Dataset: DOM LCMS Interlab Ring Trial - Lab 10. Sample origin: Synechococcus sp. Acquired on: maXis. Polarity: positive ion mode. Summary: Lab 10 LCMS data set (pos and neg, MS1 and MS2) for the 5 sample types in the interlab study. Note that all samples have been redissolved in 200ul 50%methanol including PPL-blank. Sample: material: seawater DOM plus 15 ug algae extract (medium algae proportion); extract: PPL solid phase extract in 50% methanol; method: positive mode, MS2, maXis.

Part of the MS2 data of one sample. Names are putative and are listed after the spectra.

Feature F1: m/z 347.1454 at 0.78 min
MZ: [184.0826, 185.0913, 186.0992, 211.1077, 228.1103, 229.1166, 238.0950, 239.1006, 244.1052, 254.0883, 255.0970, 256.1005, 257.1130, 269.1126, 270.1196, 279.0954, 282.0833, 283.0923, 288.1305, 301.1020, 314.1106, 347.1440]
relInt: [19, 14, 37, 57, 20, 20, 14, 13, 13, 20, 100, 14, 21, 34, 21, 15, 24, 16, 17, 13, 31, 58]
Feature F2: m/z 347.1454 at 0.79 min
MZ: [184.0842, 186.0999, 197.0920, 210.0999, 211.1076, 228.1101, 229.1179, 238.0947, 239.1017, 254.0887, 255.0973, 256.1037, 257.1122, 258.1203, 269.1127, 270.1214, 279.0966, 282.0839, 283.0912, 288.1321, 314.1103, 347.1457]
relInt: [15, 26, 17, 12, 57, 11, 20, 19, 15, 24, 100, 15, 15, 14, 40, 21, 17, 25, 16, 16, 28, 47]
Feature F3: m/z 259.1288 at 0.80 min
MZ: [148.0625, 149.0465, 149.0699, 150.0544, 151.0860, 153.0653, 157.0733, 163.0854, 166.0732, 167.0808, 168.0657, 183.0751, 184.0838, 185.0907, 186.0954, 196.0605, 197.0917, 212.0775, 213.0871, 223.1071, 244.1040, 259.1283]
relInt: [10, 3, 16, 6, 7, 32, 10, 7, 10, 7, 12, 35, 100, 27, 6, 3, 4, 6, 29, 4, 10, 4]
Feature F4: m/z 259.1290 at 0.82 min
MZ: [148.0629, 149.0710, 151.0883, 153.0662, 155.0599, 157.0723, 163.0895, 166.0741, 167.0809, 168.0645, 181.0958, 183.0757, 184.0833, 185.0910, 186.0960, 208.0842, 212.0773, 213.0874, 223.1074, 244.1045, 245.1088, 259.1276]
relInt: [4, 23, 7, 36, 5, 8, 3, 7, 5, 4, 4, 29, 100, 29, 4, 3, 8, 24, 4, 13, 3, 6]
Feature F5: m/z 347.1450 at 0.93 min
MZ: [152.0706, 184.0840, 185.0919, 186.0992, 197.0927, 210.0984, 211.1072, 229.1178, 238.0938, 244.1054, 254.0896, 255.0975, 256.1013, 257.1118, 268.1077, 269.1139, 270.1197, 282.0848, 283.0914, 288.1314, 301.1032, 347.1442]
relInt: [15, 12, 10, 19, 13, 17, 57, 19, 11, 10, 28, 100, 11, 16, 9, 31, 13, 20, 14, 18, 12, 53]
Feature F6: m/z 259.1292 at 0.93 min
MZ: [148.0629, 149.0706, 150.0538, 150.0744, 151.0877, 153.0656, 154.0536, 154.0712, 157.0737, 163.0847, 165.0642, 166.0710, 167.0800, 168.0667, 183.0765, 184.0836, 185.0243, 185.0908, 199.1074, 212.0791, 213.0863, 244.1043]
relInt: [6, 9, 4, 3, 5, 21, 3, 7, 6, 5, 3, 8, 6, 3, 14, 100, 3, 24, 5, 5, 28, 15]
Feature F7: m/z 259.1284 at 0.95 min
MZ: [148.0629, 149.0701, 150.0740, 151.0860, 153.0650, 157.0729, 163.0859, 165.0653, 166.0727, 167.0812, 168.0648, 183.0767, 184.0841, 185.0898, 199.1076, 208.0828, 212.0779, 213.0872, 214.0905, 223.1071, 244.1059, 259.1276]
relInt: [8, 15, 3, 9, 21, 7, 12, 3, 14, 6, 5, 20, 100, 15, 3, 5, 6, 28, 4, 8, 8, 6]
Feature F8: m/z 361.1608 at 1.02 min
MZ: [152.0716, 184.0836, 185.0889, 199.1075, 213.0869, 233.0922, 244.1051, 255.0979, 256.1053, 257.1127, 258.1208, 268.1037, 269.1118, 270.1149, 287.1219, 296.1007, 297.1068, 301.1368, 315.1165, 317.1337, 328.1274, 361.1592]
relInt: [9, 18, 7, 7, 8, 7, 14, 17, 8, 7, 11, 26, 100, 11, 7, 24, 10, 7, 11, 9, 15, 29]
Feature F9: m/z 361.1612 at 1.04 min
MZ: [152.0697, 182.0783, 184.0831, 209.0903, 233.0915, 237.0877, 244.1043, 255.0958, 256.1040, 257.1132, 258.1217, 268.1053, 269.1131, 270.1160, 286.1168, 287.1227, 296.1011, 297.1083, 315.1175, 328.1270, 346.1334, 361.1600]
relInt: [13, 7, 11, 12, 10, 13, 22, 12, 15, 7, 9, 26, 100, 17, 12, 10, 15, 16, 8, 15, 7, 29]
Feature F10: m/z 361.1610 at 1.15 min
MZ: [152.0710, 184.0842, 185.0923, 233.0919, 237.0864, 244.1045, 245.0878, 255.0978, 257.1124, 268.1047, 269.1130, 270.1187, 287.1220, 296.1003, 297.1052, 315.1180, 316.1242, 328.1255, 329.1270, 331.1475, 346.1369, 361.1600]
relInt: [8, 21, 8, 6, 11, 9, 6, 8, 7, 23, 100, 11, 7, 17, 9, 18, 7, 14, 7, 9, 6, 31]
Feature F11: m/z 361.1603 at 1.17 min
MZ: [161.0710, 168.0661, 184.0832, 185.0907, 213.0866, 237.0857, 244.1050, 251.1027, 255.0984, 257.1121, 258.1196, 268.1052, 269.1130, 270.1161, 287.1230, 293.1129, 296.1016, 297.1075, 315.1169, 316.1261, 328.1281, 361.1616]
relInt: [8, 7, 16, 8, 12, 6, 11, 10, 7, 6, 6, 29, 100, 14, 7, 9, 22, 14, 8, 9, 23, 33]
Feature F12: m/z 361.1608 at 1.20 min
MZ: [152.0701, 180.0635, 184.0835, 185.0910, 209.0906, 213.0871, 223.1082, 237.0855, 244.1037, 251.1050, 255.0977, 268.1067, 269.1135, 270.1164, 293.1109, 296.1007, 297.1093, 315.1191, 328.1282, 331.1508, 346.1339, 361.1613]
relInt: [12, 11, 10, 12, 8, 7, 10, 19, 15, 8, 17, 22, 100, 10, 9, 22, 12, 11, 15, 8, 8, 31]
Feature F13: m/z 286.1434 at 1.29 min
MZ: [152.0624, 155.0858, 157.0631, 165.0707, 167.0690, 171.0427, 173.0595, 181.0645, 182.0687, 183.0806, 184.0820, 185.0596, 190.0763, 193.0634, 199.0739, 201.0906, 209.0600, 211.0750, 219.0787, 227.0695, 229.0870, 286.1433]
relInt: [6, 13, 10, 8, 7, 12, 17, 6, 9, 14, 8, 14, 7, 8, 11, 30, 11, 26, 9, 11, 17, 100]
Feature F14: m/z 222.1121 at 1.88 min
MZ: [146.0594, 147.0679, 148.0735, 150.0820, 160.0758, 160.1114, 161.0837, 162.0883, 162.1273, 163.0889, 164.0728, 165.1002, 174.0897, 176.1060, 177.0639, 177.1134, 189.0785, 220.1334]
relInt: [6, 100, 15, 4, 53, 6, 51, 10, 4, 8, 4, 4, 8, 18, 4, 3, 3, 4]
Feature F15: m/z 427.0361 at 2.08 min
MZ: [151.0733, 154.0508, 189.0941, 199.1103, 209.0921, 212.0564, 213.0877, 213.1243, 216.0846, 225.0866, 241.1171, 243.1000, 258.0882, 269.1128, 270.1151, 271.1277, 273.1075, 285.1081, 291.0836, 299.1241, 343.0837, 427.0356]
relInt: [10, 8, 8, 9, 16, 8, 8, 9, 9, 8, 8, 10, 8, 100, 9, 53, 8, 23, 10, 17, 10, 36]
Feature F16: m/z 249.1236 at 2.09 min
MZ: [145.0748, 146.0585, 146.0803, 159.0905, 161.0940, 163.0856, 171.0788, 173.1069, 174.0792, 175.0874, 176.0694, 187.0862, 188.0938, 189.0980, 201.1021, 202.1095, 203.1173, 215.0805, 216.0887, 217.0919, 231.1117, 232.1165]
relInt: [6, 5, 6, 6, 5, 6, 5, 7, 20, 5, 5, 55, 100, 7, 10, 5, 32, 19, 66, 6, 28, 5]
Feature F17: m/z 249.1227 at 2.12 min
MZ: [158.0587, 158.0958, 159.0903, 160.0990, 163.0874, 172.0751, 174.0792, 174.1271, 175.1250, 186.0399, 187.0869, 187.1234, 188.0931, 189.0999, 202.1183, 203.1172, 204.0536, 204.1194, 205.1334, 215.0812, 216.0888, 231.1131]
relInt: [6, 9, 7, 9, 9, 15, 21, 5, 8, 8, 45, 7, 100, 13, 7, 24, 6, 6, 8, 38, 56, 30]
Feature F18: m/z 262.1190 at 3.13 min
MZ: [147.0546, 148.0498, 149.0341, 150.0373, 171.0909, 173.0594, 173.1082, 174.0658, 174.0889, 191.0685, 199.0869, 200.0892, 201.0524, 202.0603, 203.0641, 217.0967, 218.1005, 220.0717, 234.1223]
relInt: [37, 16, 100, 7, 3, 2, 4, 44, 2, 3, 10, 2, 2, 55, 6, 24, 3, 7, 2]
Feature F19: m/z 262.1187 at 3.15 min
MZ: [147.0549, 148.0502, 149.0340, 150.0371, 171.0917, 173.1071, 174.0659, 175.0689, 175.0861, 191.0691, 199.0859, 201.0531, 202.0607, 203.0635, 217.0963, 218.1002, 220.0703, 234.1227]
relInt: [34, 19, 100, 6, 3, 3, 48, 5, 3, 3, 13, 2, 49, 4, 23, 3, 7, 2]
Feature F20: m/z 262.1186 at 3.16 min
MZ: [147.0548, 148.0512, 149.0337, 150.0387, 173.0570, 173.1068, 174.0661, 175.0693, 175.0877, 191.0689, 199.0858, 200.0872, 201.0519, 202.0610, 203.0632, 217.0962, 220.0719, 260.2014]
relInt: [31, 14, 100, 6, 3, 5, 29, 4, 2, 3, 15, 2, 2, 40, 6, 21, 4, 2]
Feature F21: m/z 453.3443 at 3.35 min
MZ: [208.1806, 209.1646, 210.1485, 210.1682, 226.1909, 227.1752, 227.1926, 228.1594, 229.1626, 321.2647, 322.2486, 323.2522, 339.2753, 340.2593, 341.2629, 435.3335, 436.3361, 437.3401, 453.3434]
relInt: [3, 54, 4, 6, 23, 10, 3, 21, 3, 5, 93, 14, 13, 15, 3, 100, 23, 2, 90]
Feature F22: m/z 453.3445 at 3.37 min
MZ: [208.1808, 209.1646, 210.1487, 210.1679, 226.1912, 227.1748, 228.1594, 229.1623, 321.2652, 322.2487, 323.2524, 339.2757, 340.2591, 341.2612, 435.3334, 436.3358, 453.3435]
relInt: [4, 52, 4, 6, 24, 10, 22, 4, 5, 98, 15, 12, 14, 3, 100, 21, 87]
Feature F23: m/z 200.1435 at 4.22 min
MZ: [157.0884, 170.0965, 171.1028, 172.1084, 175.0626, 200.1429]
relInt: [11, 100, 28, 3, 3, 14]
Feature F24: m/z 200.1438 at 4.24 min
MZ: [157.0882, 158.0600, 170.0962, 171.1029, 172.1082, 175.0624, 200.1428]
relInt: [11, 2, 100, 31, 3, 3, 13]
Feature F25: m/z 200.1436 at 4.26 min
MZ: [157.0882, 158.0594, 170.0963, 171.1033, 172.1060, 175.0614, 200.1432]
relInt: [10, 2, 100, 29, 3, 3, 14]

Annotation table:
F1 (347.1454): C14H23N2O8+; most likely C14H22N2O8 as [M+H]+. No structure assigned.
Peaks: 185.0913 C8H13N2O3+ (loss of C6H10O5); 211.1077 C10H15N2O3+ (loss of C4H8O5); 228.1103 C10H16N2O4+•; 229.1166 C10H17N2O4+ (loss of C4H6O4); 238.0950 C11H14N2O4+•; 239.1006 C11H15N2O4+ (loss of C3H8O4); 244.1052 C10H16N2O5+•; 254.0883 C11H14N2O5+•; 255.0970 C11H15N2O5+ (loss of C3H8O3); 257.1130 C11H17N2O5+ (loss of C3H6O3); 269.1126 C12H17N2O5+ (loss of C2H6O3); 270.1196 C12H18N2O5+•; 279.0954 C13H15N2O5+ (loss of CH8O3); 282.0833 C12H14N2O6+•; 283.0923 C12H15N2O6+ (loss of C2H8O2); 288.1305 C12H20N2O6+•; 301.1020 C12H17N2O7+ (loss of C2H6O); 314.1106 C13H18N2O7+•; 347.1440 C14H23N2O8+ (precursor)
F2 (347.1454): C14H23N2O8+; most likely C14H22N2O8 as [M+H]+. No structure assigned.
Peaks: 184.0842 C8H12N2O3+•; 197.0920 C9H13N2O3+ (loss of C5H10O5); 210.0999 C10H14N2O3+•; 211.1076 C10H15N2O3+ (loss of C4H8O5); 228.1101 C10H16N2O4+•; 229.1179 C10H17N2O4+ (loss of C4H6O4); 238.0947 C11H14N2O4+•; 239.1017 C11H15N2O4+ (loss of C3H8O4); 254.0887 C11H14N2O5+•; 255.0973 C11H15N2O5+ (loss of C3H8O3); 256.1037 C11H16N2O5+•; 257.1122 C11H17N2O5+ (loss of C3H6O3); 258.1203 C11H18N2O5+•; 269.1127 C12H17N2O5+ (loss of C2H6O3); 270.1214 C12H18N2O5+•; 279.0966 C13H15N2O5+ (loss of CH8O3); 282.0839 C12H14N2O6+•; 283.0912 C12H15N2O6+ (loss of C2H8O2); 314.1103 C13H18N2O7+•; 347.1457 C14H23N2O8+ (precursor)
F3 (259.1288): C11H19N2O5+; most likely C11H18N2O5 as [M+H]+. No structure assigned. Estimated probability 0.95.
Peaks: 148.0625 C8H8N2O+•; 149.0699 C8H9N2O+ (loss of C3H10O4); 150.0544 C8H8NO2+ (loss of C3H11NO3); 151.0860 C8H11N2O+ (loss of C3H8O4); 153.0653 C7H9N2O2+ (loss of C4H10O3); 163.0854 C9H11N2O+ (loss of C2H8O4); 166.0732 C8H10N2O2+•; 167.0808 C8H11N2O2+ (loss of C3H8O3); 168.0657 C8H10NO3+ (loss of C3H9NO2); 183.0751 C8H11N2O3+ (loss of C3H8O2); 184.0838 C8H12N2O3+•; 185.0907 C8H13N2O3+ (loss of C3H6O2); 197.0917 C9H13N2O3+ (loss of C2H6O2); 213.0871 C9H13N2O4+ (loss of C2H6O); 223.1071 C11H15N2O3+ (loss of 2 H2O); 244.1040 C10H16N2O5+•; 259.1283 C11H19N2O5+ (precursor)
F4 (259.1290): C11H19N2O5+; most likely C11H18N2O5 as [M+H]+. No structure assigned.
Peaks: 149.0710 C8H9N2O+ (loss of C3H10O4); 153.0662 C7H9N2O2+ (loss of C4H10O3); 155.0599 C10H7N2+ (loss of CH12O5); 167.0809 C8H11N2O2+ (loss of C3H8O3); 181.0958 C9H13N2O2+ (loss of C2H6O3); 183.0757 C8H11N2O3+ (loss of C3H8O2); 184.0833 C8H12N2O3+•; 185.0910 C8H13N2O3+ (loss of C3H6O2); 213.0874 C9H13N2O4+ (loss of C2H6O); 244.1045 C10H16N2O5+•; 259.1276 C11H19N2O5+ (precursor)
F5 (347.1450): C14H23N2O8+; most likely C14H22N2O8 as [M+H]+. No structure assigned. Likely class: Carboxylic acids and derivatives. Estimated probability 0.97.
Peaks: 152.0706 C8H10NO2+ (loss of C6H13NO6); 184.0840 C8H12N2O3+•; 185.0919 C8H13N2O3+ (loss of C6H10O5); 210.0984 C10H14N2O3+•; 211.1072 C10H15N2O3+ (loss of C4H8O5); 229.1178 C10H17N2O4+ (loss of C4H6O4); 238.0938 C11H14N2O4+•; 254.0896 C11H14N2O5+•; 255.0975 C11H15N2O5+ (loss of C3H8O3); 257.1118 C11H17N2O5+ (loss of C3H6O3); 282.0848 C12H14N2O6+•; 283.0914 C12H15N2O6+ (loss of C2H8O2); 288.1314 C12H20N2O6+•; 301.1032 C12H17N2O7+ (loss of C2H6O); 347.1442 C14H23N2O8+ (precursor)
F6 (259.1292): C11H19N2O5+; most likely C11H18N2O5 as [M+H]+. No structure assigned. Estimated probability 0.95.
Peaks: 149.0706 C8H9N2O+ (loss of C3H10O4); 150.0538 C8H8NO2+ (loss of C3H11NO3); 153.0656 C7H9N2O2+ (loss of C4H10O3); 166.0710 C5H12NO5+ (loss of C6H7N); 167.0800 C8H11N2O2+ (loss of C3H8O3); 183.0765 C8H11N2O3+ (loss of C3H8O2); 184.0836 C8H12N2O3+•; 185.0908 C8H13N2O3+ (loss of C3H6O2); 199.1074 C9H15N2O3+ (loss of C2H4O2); 213.0863 C9H13N2O4+ (loss of C2H6O); 244.1043 C10H16N2O5+•
F7 (259.1284): C11H19N2O5+; most likely C11H18N2O5 as [M+H]+. No structure assigned.
Peaks: 149.0701 C8H9N2O+ (loss of C3H10O4); 151.0860 C8H11N2O+ (loss of C3H8O4); 153.0650 C7H9N2O2+ (loss of C4H10O3); 163.0859 C9H11N2O+ (loss of C2H8O4); 166.0727 C8H10N2O2+•; 167.0812 C8H11N2O2+ (loss of C3H8O3); 168.0648 C8H10NO3+ (loss of C3H9NO2); 183.0767 C8H11N2O3+ (loss of C3H8O2); 184.0841 C8H12N2O3+•; 213.0872 C9H13N2O4+ (loss of C2H6O); 223.1071 C11H15N2O3+ (loss of 2 H2O); 259.1276 C11H19N2O5+ (precursor)
F8 (361.1608): C15H25N2O8+; most likely C15H24N2O8 as [M+H]+. No structure assigned.
Peaks: 184.0836 C8H12N2O3+•; 199.1075 C9H15N2O3+ (loss of C6H10O5); 213.0869 C9H13N2O4+ (loss of C6H12O4); 233.0922 C12H13N2O3+ (loss of C3H12O5); 244.1051 C10H16N2O5+•; 255.0979 C11H15N2O5+ (loss of C4H10O3); 257.1127 C11H17N2O5+ (loss of C4H8O3); 258.1208 C11H18N2O5+•; 268.1037 C12H16N2O5+•; 269.1118 C12H17N2O5+ (loss of C3H8O3); 287.1219 C12H19N2O6+ (loss of C3H6O2); 296.1007 C13H16N2O6+•; 315.1165 C13H19N2O7+ (loss of C2H6O); 317.1337 C13H21N2O7+ (loss of C2H4O); 361.1592 C15H25N2O8+ (precursor)
F9 (361.1612): C15H25N2O8+; most likely C15H24N2O8 as [M+H]+. No structure assigned.
Peaks: 152.0697 C8H10NO2+; 184.0831 C8H12N2O3+•; 233.0915 C12H13N2O3+ (loss of C3H12O5); 244.1043 C10H16N2O5+•; 255.0958 C11H15N2O5+ (loss of C4H10O3); 256.1040 C11H16N2O5+•; 257.1132 C11H17N2O5+ (loss of C4H8O3); 268.1053 C12H16N2O5+•; 269.1131 C12H17N2O5+ (loss of C3H8O3); 287.1227 C12H19N2O6+ (loss of C3H6O2); 297.1083 C13H17N2O6+ (loss of C2H8O2); 315.1175 C13H19N2O7+ (loss of C2H6O); 328.1270 C14H20N2O7+•; 361.1600 C15H25N2O8+ (precursor)
F10 (361.1610): C15H25N2O8+; most likely C15H24N2O8 as [M+H]+. No structure assigned. Estimated probability 0.94.
Peaks: 152.0710 C8H10NO2+; 184.0842 C8H12N2O3+•; 185.0923 C8H13N2O3+ (loss of C7H12O5); 233.0919 C12H13N2O3+ (loss of C3H12O5); 255.0978 C11H15N2O5+ (loss of C4H10O3); 257.1124 C11H17N2O5+ (loss of C4H8O3); 268.1047 C12H16N2O5+•; 269.1130 C12H17N2O5+ (loss of C3H8O3); 287.1220 C12H19N2O6+ (loss of C3H6O2); 296.1003 C13H16N2O6+•; 315.1180 C13H19N2O7+ (loss of C2H6O); 328.1255 C14H20N2O7+•; 331.1475 C14H23N2O7+ (loss of CH2O); 361.1600 C15H25N2O8+ (precursor)
F11 (361.1603): C15H25N2O8+; most likely C15H24N2O8 as [M+H]+. No structure assigned. Estimated probability 0.94.
Peaks: 161.0710 C9H9N2O+; 184.0832 C8H12N2O3+•; 185.0907 C8H13N2O3+ (loss of C7H12O5); 213.0866 C9H13N2O4+ (loss of C6H12O4); 244.1050 C10H16N2O5+•; 251.1027 C12H15N2O4+ (loss of C3H10O4); 257.1121 C11H17N2O5+ (loss of C4H8O3); 268.1052 C12H16N2O5+•; 269.1130 C12H17N2O5+ (loss of C3H8O3); 287.1230 C12H19N2O6+ (loss of C3H6O2); 293.1129 C14H17N2O5+ (loss of CH8O3); 297.1075 C13H17N2O6+ (loss of C2H8O2); 315.1169 C13H19N2O7+ (loss of C2H6O); 361.1616 C15H25N2O8+ (precursor)
F12 (361.1608): C15H25N2O8+; most likely C15H24N2O8 as [M+H]+. No structure assigned.
Peaks: 152.0701 C8H10NO2+; 185.0910 C8H13N2O3+ (loss of C7H12O5); 209.0906 C10H13N2O3+ (loss of C5H12O5); 213.0871 C9H13N2O4+ (loss of C6H12O4); 244.1037 C10H16N2O5+•; 255.0977 C11H15N2O5+ (loss of C4H10O3); 269.1135 C12H17N2O5+ (loss of C3H8O3); 293.1109 C14H17N2O5+ (loss of CH8O3); 296.1007 C13H16N2O6+•; 315.1191 C13H19N2O7+ (loss of C2H6O); 361.1613 C15H25N2O8+ (precursor)
F13 (286.1434): C17H20NO3+; most likely C17H19NO3 as [M+H]+. No structure assigned. Estimated probability 0.95.
Peaks: 152.0624 C12H8+•; 155.0858 C12H11+ (loss of C5H9NO3); 167.0690 C9H11O3+ (loss of C8H9N); 171.0427 C11H7O2+ (loss of C6H13NO); 173.0595 C11H9O2+ (loss of C6H11NO); 181.0645 C13H9O+ (loss of C4H11NO2); 183.0806 C13H11O+ (loss of C4H9NO2); 185.0596 C12H9O2+ (loss of C5H11NO); 190.0763 C15H10+•; 193.0634 C14H9O+ (loss of C3H11NO2); 199.0739 C13H11O2+ (loss of C4H9NO); 201.0906 C13H13O2+ (loss of C4H7NO); 209.0600 C14H9O2+ (loss of C3H11NO); 211.0750 C14H11O2+ (loss of C3H9NO); 219.0787 C16H11O+ (loss of CH9NO2); 227.0695 C14H11O3+ (loss of C3H9N); 286.1433 C17H20NO3+ (precursor)
Candidates for C17H19NO3 [M+H]+, with the chance of each: CN1CCC23C4C5=CC1C2C=CC(O)C3OC4=C(O)C=C5 (0.14); something else (0.86)
F14 (222.1121): C12H16NO3+; most likely C12H15NO3 as [M+H]+. No structure assigned.
Peaks: 146.0594 C9H8NO+ (loss of C3H8O2); 147.0679 C9H9NO+•; 160.0758 C10H10NO+ (loss of C2H6O2); 160.1114 C11H14N+ (loss of CH2O3); 161.0837 C10H11NO+•; 176.1060 C11H14NO+ (loss of CH2O2)
F15 (427.0361): Not annotated.
F16 (249.1236): C13H17N2O3+; most likely C13H16N2O3 as [M+H]+. No structure assigned.
Peaks: 145.0748 C9H9N2+ (loss of C4H8O3); 146.0803 C6H12NO3+ (loss of C7H5N); 159.0905 C10H11N2+ (loss of C3H6O3); 163.0856 C9H11N2O+ (loss of C4H6O2); 173.1069 C11H13N2+ (loss of C2H4O3); 176.0694 C10H10NO2+ (loss of C3H7NO); 187.0862 C11H11N2O+ (loss of C2H6O2); 188.0938 C11H12N2O+•; 201.1021 C12H13N2O+ (loss of CH4O2); 203.1173 C12H15N2O+ (loss of CH2O2); 215.0805 C12H11N2O2+ (loss of CH6O); 216.0887 C12H12N2O2+•; 231.1117 C13H15N2O2+ (loss of H2O)
Candidates for C13H16N2O3 [M+H]+, with the chance of each: Cc1c(CO)c2c(n1C)C(=O)C=C(N(C)C)C2=O (0.18); something else (0.82)
F17 (249.1227): C13H17N2O3+; most likely C13H16N2O3 as [M+H]+. No structure assigned. Estimated probability 0.95.
Peaks: 158.0587 C10H8NO+ (loss of C3H9NO2); 158.0958 C11H12N+ (loss of C2H5NO3); 159.0903 C10H11N2+ (loss of C3H6O3); 172.0751 C11H10NO+ (loss of C2H7NO2); 174.0792 C10H10N2O+•; 174.1271 C12H16N+ (loss of CHNO3); 187.0869 C11H11N2O+ (loss of C2H6O2); 188.0931 C11H12N2O+•; 203.1172 C12H15N2O+ (loss of CH2O2); 205.1334 C12H17N2O+ (loss of CO2); 215.0812 C12H11N2O2+ (loss of CH6O); 216.0888 C12H12N2O2+•; 231.1131 C13H15N2O2+ (loss of H2O)
Candidates for C13H16N2O3 [M+H]+, with the chance of each: Cc1c(CO)c2c(n1C)C(=O)C=C(N(C)C)C2=O (0.18); something else (0.82)
F18 (262.1190): Putatively Imazapyr (C13H15N3O3, [M+H]+): CC(C)C1(C)N=C(c2ncccc2C(=O)O)NC1=O.
Peaks: 147.0546 C8H7N2O+ (loss of C5H9NO2); 148.0498 C7H6N3O+ (loss of C6H10O2); 149.0341 C7H5N2O2+ (loss of C6H11NO); 171.0909 C11H11N2+ (loss of C2H5NO3); 173.0594 C11H9O2+ (loss of C2H7N3O); 174.0658 C9H8N3O+ (loss of C4H8O2); 199.0869 C12H11N2O+ (loss of CH5NO2); 202.0603 C10H8N3O2+ (loss of C3H8O); 217.0967 C12H13N2O2+ (loss of CH3NO); 220.0717 C10H10N3O3+ (loss of C3H6); 234.1223 C12H16N3O2+ (loss of CO)
F19 (262.1187): C13H15N3O3, seen as [M+H]+. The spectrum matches Imazapyr, CC(C)C1(C)N=C(c2ncccc2C(=O)O)NC1=O (MSI level 2). No standard was run, so an isomer is possible.
Peaks: 147.0549 C8H7N2O+ (loss of C5H9NO2); 148.0502 C7H6N3O+ (loss of C6H10O2); 149.0340 C7H5N2O2+ (loss of C6H11NO); 171.0917 C11H11N2+ (loss of C2H5NO3); 173.1071 C11H13N2+ (loss of C2H3NO3); 174.0659 C9H8N3O+ (loss of C4H8O2); 175.0861 C10H11N2O+ (loss of C3H5NO2); 191.0691 C11H11O3+ (loss of C2H5N3); 199.0859 C12H11N2O+ (loss of CH5NO2); 201.0531 C12H9O3+ (loss of CH7N3); 202.0607 C10H8N3O2+ (loss of C3H8O); 217.0963 C12H13N2O2+ (loss of CH3NO); 220.0703 C10H10N3O3+ (loss of C3H6); 234.1227 C12H16N3O2+ (loss of CO)
F20 (262.1186): Imazapyr, C13H15N3O3, [M+H]+, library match (level 2). SMILES CC(C)C1(C)N=C(c2ncccc2C(=O)O)NC1=O.
Peaks: 147.0548 C8H7N2O+ (loss of C5H9NO2); 148.0512 C9H8O2+•; 149.0337 C7H5N2O2+ (loss of C6H11NO); 173.1068 C11H13N2+ (loss of C2H3NO3); 174.0661 C9H8N3O+ (loss of C4H8O2); 191.0689 C11H11O3+ (loss of C2H5N3); 199.0858 C12H11N2O+ (loss of CH5NO2); 202.0610 C10H8N3O2+ (loss of C3H8O); 217.0962 C12H13N2O2+ (loss of CH3NO); 220.0719 C10H10N3O3+ (loss of C3H6)
F21 (453.3443): The ion is C24H45N4O4+. Estimated probability 0.98.
Peaks: 209.1646 C12H21N2O+; 226.1909 C12H24N3O+; 227.1752 C12H23N2O2+; 228.1594 C12H22NO3+; 321.2647 C18H33N4O+ (loss of C6H12O3); 322.2486 C18H32N3O2+ (loss of C6H13NO2); 339.2753 C18H35N4O2+ (loss of C6H10O2); 340.2593 C18H34N3O3+ (loss of C6H11NO); 435.3335 C24H43N4O3+ (loss of H2O); 453.3434 C24H45N4O4+ (precursor)
F22 (453.3445): The ion is C24H45N4O4+. Likely class: Lactams. Estimated probability 0.98.
Peaks: 209.1646 C12H21N2O+; 210.1487 C12H20NO2+; 226.1912 C12H24N3O+; 227.1748 C12H23N2O2+; 228.1594 C12H22NO3+; 322.2487 C18H32N3O2+ (loss of C6H13NO2); 340.2591 C18H34N3O3+ (loss of C6H11NO); 435.3334 C24H43N4O3+ (loss of H2O); 453.3435 C24H45N4O4+ (precursor)
F23 (200.1435): C14H18N+; most likely C14H17N as [M+H]+. No structure assigned. Likely class: Quinolines and derivatives. Estimated probability 0.98.
Peaks: 157.0884 C11H11N+•; 170.0965 C12H12N+ (loss of C2H6); 200.1429 C14H18N+ (precursor)
F24 (200.1438): C14H18N+; most likely C14H17N as [M+H]+. No structure assigned.
Peaks: 157.0882 C11H11N+•; 170.0962 C12H12N+ (loss of C2H6); 171.1029 C12H13N+•; 200.1428 C14H18N+ (precursor)
F25 (200.1436): C14H18N+; most likely C14H17N as [M+H]+. No structure assigned.
Peaks: 157.0882 C11H11N+•; 170.0963 C12H12N+ (loss of C2H6); 171.1033 C12H13N+•; 200.1432 C14H18N+ (precursor)
